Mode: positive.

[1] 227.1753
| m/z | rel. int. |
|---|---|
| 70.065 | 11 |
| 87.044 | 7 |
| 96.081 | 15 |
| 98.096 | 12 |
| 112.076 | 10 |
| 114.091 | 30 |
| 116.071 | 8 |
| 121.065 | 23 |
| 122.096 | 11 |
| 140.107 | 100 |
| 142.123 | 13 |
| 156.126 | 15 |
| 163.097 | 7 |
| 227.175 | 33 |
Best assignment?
Composition C12H23N2O2+; not identified further. Confidence 1.00. Elutes at 0.6 min.
Peaks: 70.065 C4H8N+ | 87.044 C4H7O2+ | 96.081 C6H10N+ | 98.096 C6H12N+ | 112.076 C6H10NO+ | 114.091 C6H12NO+ | 116.071 C5H10NO2+ | 121.065 C8H9O+ | 122.096 C8H12N+ | 140.107 C8H14NO+ (loss of C4H9NO) | 142.123 C8H16NO+ (loss of C4H7NO) | 227.175 C12H23N2O2+ (precursor)

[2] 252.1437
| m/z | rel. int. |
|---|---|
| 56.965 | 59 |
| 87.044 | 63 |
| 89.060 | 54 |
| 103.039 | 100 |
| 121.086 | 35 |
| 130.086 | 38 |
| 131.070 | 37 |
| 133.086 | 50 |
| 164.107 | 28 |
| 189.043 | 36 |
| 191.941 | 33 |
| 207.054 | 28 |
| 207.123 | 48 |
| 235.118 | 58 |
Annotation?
Composition C10H22NO6+; not identified further. Confidence 0.97. Elutes at 1.4 min.
Peaks: 87.044 C4H7O2+ | 89.060 C4H9O2+ | 103.039 C4H7O3+ | 121.086 C5H13O3+ | 131.070 C6H11O3+ | 207.123 C9H19O5+ (loss of CH3NO) | 235.118 C10H19O6+ (loss of NH3)

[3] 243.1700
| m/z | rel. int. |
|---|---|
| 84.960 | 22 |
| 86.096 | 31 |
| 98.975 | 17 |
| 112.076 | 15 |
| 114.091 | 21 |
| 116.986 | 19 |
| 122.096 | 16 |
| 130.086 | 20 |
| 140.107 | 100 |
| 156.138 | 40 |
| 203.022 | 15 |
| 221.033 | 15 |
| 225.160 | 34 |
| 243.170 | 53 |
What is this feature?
Ion C12H23N2O3+, likely [M+H]+ of C12H22N2O3; structure open. Confidence 0.91. Elutes at 0.6 min.
Peaks: 86.096 C5H12N+ | 112.076 C6H10NO+ | 114.091 C6H12NO+ | 122.096 C8H12N+ | 130.086 C6H12NO2+ | 140.107 C8H14NO+ | 156.138 C9H18NO+ (loss of C3H5NO2) | 225.160 C12H21N2O2+ (loss of H2O) | 243.170 C12H23N2O3+ (precursor)
Chance of each structure for C12H22N2O3 [M+H]+: 2-(3-piperidin-4-ylpropanoylamino)butanoic acid, CCC(NC(=O)CCC1CCNCC1)C(=O)O 0.08 | 4-(3-piperidin-4-ylpropanoylamino)butanoic acid, O=C(O)CCCNC(=O)CCC1CCNCC1 0.06 | none of these 0.86

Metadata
Organism: Homo sapiens
Mass spectrometer: Q Exactive
Study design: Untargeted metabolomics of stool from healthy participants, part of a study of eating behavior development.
Method: C18 RP-UHPLC, Q Exactive, positive mode
Extract: ethanol-water (9:1)
Clinical group: healthy
Material: stool
Data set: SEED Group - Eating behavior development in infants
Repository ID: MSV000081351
